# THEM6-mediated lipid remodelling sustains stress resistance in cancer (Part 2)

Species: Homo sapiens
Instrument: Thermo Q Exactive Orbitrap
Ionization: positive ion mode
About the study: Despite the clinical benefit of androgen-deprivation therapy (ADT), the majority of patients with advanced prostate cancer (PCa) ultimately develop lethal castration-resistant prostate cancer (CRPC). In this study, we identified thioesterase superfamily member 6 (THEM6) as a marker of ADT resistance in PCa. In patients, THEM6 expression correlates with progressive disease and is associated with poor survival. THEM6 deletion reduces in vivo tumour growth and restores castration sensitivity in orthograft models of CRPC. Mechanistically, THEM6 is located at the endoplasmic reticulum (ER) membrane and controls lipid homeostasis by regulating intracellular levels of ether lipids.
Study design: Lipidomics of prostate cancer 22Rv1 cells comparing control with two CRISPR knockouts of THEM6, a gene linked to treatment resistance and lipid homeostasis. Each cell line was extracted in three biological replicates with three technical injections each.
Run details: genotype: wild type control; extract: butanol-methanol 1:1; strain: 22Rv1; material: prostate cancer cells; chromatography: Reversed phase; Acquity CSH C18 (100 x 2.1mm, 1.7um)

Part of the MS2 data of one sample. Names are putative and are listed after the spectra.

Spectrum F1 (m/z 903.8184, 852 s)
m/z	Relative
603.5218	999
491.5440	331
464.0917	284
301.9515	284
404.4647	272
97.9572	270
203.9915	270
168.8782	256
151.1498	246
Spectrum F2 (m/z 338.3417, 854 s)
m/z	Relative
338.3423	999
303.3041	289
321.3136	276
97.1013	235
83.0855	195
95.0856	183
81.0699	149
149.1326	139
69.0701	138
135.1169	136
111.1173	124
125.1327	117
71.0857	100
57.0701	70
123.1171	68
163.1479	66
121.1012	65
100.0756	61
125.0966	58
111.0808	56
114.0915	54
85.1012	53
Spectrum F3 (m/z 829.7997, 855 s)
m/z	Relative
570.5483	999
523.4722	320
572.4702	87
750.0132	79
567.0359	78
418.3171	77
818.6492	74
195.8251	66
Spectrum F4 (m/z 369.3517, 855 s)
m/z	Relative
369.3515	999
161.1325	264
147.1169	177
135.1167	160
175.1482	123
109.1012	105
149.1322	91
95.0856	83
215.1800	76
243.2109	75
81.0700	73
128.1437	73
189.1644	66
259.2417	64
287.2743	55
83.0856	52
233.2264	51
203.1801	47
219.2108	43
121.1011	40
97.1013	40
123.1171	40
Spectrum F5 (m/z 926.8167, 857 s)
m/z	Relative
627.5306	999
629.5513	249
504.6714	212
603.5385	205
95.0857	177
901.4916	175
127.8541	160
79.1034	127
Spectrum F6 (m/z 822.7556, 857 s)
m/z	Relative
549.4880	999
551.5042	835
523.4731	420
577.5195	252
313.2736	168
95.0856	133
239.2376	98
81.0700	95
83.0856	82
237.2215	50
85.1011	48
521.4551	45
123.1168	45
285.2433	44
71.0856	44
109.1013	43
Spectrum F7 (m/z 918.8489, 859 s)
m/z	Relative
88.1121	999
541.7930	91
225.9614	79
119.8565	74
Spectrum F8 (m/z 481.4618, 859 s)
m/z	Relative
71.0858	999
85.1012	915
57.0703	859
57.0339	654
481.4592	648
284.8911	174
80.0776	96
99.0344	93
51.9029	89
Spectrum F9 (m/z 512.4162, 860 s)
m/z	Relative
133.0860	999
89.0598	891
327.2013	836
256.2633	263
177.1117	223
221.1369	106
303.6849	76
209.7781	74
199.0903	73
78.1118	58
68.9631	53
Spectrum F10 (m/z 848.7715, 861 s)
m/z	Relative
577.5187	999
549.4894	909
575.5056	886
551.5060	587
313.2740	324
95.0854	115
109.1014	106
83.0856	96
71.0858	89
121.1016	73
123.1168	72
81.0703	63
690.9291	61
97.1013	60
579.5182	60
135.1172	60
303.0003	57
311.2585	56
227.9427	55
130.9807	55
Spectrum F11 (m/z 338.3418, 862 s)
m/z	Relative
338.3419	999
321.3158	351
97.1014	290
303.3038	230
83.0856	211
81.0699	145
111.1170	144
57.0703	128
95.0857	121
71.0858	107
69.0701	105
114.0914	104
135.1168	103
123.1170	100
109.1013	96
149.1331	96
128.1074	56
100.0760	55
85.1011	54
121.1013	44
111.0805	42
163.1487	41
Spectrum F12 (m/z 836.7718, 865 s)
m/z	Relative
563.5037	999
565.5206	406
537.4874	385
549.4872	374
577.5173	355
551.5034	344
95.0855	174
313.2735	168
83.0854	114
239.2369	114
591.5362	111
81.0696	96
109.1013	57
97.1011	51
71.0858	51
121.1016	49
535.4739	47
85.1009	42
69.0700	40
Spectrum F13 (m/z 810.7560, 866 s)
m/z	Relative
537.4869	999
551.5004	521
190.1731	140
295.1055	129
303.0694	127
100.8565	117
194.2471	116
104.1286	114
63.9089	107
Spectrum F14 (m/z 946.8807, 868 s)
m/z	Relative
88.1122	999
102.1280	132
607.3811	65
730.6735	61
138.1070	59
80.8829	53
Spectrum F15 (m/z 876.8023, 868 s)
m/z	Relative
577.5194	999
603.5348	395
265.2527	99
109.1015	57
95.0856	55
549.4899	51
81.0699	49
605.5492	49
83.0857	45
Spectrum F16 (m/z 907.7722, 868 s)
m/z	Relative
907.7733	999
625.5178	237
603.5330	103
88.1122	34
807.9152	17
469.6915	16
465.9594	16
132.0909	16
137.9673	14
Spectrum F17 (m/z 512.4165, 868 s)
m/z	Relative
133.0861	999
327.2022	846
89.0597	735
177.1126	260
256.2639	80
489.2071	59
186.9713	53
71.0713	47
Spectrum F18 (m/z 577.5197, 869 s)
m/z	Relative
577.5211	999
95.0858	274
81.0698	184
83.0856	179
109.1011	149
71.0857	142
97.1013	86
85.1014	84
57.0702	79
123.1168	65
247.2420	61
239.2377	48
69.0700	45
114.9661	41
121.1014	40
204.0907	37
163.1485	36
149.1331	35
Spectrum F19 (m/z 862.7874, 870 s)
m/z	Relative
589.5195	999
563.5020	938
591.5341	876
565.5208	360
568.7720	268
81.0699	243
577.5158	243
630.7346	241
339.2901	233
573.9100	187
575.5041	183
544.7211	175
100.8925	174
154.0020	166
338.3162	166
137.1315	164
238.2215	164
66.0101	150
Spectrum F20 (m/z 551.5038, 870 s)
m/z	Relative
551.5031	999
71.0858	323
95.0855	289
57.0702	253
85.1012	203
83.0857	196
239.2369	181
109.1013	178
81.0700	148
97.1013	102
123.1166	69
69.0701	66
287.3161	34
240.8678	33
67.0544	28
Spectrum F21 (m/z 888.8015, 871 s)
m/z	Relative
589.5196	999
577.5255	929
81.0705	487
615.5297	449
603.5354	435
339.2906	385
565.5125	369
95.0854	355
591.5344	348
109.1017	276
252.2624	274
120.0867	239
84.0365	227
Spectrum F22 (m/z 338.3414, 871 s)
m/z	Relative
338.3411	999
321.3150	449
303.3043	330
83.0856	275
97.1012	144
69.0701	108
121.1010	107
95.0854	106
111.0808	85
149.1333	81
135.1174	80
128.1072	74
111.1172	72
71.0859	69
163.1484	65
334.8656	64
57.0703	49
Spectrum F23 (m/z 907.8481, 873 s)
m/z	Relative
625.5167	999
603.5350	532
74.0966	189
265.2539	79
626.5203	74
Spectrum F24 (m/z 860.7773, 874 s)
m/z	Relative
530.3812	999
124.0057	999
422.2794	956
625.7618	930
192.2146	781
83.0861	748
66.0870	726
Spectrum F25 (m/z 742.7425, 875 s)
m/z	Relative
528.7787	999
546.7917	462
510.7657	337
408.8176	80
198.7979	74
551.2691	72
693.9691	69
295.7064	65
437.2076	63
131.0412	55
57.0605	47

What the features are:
F1 (903.8184): No confident match or formula.
F2 (338.3417): Likely formula C22H43NO ([M+H]+, ion C22H44NO+). Class: Fatty Acyls.
Annotated peaks: 57.0701 C4H9+; 69.0701 C5H9+; 71.0857 C5H11+; 81.0699 C6H9+; 83.0855 C6H11+; 85.1012 C6H13+; 95.0856 C7H11+; 97.1013 C7H13+; 100.0756 C5H10NO+; 111.0808 C7H11O+; 111.1173 C8H15+; 114.0915 C6H12NO+; 121.1012 C9H13+; 123.1171 C9H15+; 125.0966 C8H13O+; 125.1327 C9H17+; 135.1169 C10H15+; 149.1326 C11H17+ (C11H27NO lost); 163.1479 C12H19+ (C10H25NO lost); 303.3041 C22H39+ (H2O + NH3 lost); 338.3423 C22H44NO+ (precursor)
F3 (829.7997): Not annotated.
F4 (369.3517): The ion is C27H45+. Class: Steroids and steroid derivatives.
Annotated peaks: 81.0700 C6H9+; 83.0856 C6H11+; 95.0856 C7H11+; 97.1013 C7H13+; 109.1012 C8H13+; 121.1011 C9H13+; 123.1171 C9H15+; 135.1167 C10H15+; 147.1169 C11H15+; 149.1322 C11H17+; 161.1325 C12H17+; 175.1482 C13H19+ (C14H26 lost); 189.1644 C14H21+ (C13H24 lost); 203.1801 C15H23+ (C12H22 lost); 215.1800 C16H23+ (C11H22 lost); 219.2108 C16H27+ (C11H18 lost); 233.2264 C17H29+ (C10H16 lost); 243.2109 C18H27+ (C9H18 lost); 259.2417 C19H31+ (C8H14 lost); 287.2743 C21H35+ (C6H10 lost); 369.3515 C27H45+ (precursor)
F5 (926.8167): Lipid: TG 56:5 (C59H104O6, [M+NH4]+).
Annotated peaks: 95.0857 C7H11+; 629.5513 C41H73O4+
F6 (822.7556): [M+NH4]+ of TG 48:1, C51H96O6 (rule-based lipid annotation). Only the total of carbons and double bonds is known.
Annotated peaks: 71.0856 C5H11+; 81.0700 C6H9+; 83.0856 C6H11+; 85.1011 C6H13+; 95.0856 C7H11+; 109.1013 C8H13+; 123.1168 C9H15+; 237.2215 C16H29O+; 239.2376 C16H31O+; 285.2433 C17H33O3+; 313.2736 C19H37O3+; 521.4551 C33H61O4+; 523.4731 C33H63O4+; 549.4880 C35H65O4+; 551.5042 C35H67O4+; 577.5195 C37H69O4+
F7 (918.8489): The ion is C58H112NO6+. Class: Glycerolipids. (p = 0.92)
F8 (481.4618): Not annotated.
F9 (512.4162): The ion is C26H58NO8+. Class: Organooxygen compounds.
Annotated peaks: 89.0598 C4H9O2+; 133.0860 C6H13O3+; 177.1117 C8H17O4+; 256.2633 C16H34NO+; 327.2013 C14H31O8+ (C12H27N lost)
F10 (848.7715): [M+NH4]+ of TG 50:2, C53H98O6 (rule-based lipid annotation).
Annotated peaks: 71.0858 C5H11+; 81.0703 C6H9+; 83.0856 C6H11+; 95.0854 C7H11+; 97.1013 C7H13+; 109.1014 C8H13+; 121.1016 C9H13+; 123.1168 C9H15+; 135.1172 C10H15+; 311.2585 C19H35O3+; 313.2740 C19H37O3+; 549.4894 C35H65O4+; 551.5060 C35H67O4+; 575.5056 C37H67O4+; 577.5187 C37H69O4+
F11 (338.3418): Likely formula C22H43NO ([M+H]+, ion C22H44NO+). Class: Fatty Acyls.
Annotated peaks: 57.0703 C4H9+; 69.0701 C5H9+; 71.0858 C5H11+; 81.0699 C6H9+; 83.0856 C6H11+; 85.1011 C6H13+; 95.0857 C7H11+; 97.1014 C7H13+; 100.0760 C5H10NO+; 109.1013 C8H13+; 111.0805 C7H11O+; 111.1170 C8H15+; 114.0914 C6H12NO+; 121.1013 C9H13+; 123.1170 C9H15+; 128.1074 C7H14NO+; 135.1168 C10H15+; 149.1331 C11H17+ (C11H27NO lost); 163.1487 C12H19+ (C10H25NO lost); 303.3038 C22H39+ (H2O + NH3 lost); 321.3158 C22H41O+ (NH3 lost); 338.3419 C22H44NO+ (precursor)
F12 (836.7718): Level 3: TG 49:1 | C52H98O6 | [M+NH4]+.
Annotated peaks: 69.0700 C5H9+; 71.0858 C5H11+; 81.0696 C6H9+; 83.0854 C6H11+; 85.1009 C6H13+; 95.0855 C7H11+; 97.1011 C7H13+; 109.1013 C8H13+; 121.1016 C9H13+; 239.2369 C16H31O+; 313.2735 C19H37O3+; 535.4739 C34H63O4+; 537.4874 C34H65O4+; 549.4872 C35H65O4+; 551.5034 C35H67O4+; 563.5037 C36H67O4+; 565.5206 C36H69O4+; 577.5173 C37H69O4+; 591.5362 C38H71O4+
F13 (810.7560): Level 3: TG 47:0 | C50H96O6 | [M+NH4]+.
Annotated peaks: 537.4869 C34H65O4+
F14 (946.8807): The ion is C60H116NO6+. Class: Glycerolipids.
Annotated peaks: 730.6735 C47H88NO4+
F15 (876.8023): [M+NH4]+ of TG 52:2, C55H102O6 (rule-based lipid annotation).
Annotated peaks: 81.0699 C6H9+; 83.0857 C6H11+; 95.0856 C7H11+; 109.1015 C8H13+; 265.2527 C18H33O+; 549.4899 C35H65O4+; 577.5194 C37H69O4+; 603.5348 C39H71O4+; 605.5492 C39H73O4+
F16 (907.7722): Tentative composition C57H104NaO6+.
F17 (512.4165): Likely formula C26H54O8 ([M+NH4]+, ion C26H58NO8+). Class: Organooxygen compounds.
Chance of each structure for C26H54O8 [M+NH4]+: Dodecylheptaglycol, CCCCCCCCCCCCOCCOCCOCCOCCOCCOCCOCCO: 30%; CCCCCCCCCCC(C)OCCOCCOCCOCCOCCOCCOCCO (in silico): 5%; other: 65%
Annotated peaks: 89.0597 C4H9O2+; 133.0861 C6H13O3+; 177.1126 C8H17O4+; 256.2639 C16H34NO+; 327.2022 C14H31O8+ (C12H27N lost)
F18 (577.5197): The ion is C37H69O4+. Class: Glycerolipids. (p = 1.00).
Annotated peaks: 57.0702 C4H9+; 69.0700 C5H9+; 71.0857 C5H11+; 81.0698 C6H9+; 83.0856 C6H11+; 85.1014 C6H13+; 95.0858 C7H11+; 97.1013 C7H13+; 109.1011 C8H13+; 121.1014 C9H13+; 123.1168 C9H15+; 149.1331 C11H17+; 163.1485 C12H19+; 239.2377 C16H31O+; 247.2420 C18H31+; 577.5211 C37H69O4+ (precursor)
F19 (862.7874): triacylglycerol; TG 51:2; C54H100O6; [M+NH4]+.
Annotated peaks: 66.0101 C4H2O+•; 81.0699 C6H9+; 339.2901 C21H39O3+; 563.5020 C36H67O4+; 565.5208 C36H69O4+; 575.5041 C37H67O4+; 589.5195 C38H69O4+; 591.5341 C38H71O4+
F20 (551.5038): The ion is C35H67O4+. Class: Glycerolipids. (p = 1.00).
Annotated peaks: 57.0702 C4H9+; 67.0544 C5H7+; 69.0701 C5H9+; 71.0858 C5H11+; 81.0700 C6H9+; 83.0857 C6H11+; 85.1012 C6H13+; 95.0855 C7H11+; 97.1013 C7H13+; 109.1013 C8H13+; 123.1166 C9H15+; 239.2369 C16H31O+; 551.5031 C35H67O4+ (precursor)
F21 (888.8015): triacylglycerol; TG 53:3; C56H102O6; [M+NH4]+. Only the total of carbons and double bonds is known.
Annotated peaks: 81.0705 C6H9+; 95.0854 C7H11+; 109.1017 C8H13+; 339.2906 C21H39O3+; 589.5196 C38H69O4+; 591.5344 C38H71O4+; 603.5354 C39H71O4+
F22 (338.3414): Lipid FA 22:1 amide (C22H43NO, [M+H]+); chains and positions are not fixed.
Annotated peaks: 57.0703 C4H9+; 69.0701 C5H9+; 71.0859 C5H11+; 83.0856 C6H11+; 95.0854 C7H11+; 97.1012 C7H13+; 111.0808 C7H11O+; 111.1172 C8H15+; 121.1010 C9H13+; 128.1072 C7H14NO+; 135.1174 C10H15+; 149.1333 C11H17+ (C11H27NO lost); 163.1484 C12H19+ (C10H25NO lost); 303.3043 C22H39+ (H2O + NH3 lost); 321.3150 C22H41O+ (NH3 lost); 338.3411 C22H44NO+ (precursor)
F23 (907.8481): No confident match or formula.
F24 (860.7773): Unknown.
F25 (742.7425): No confident match or formula.
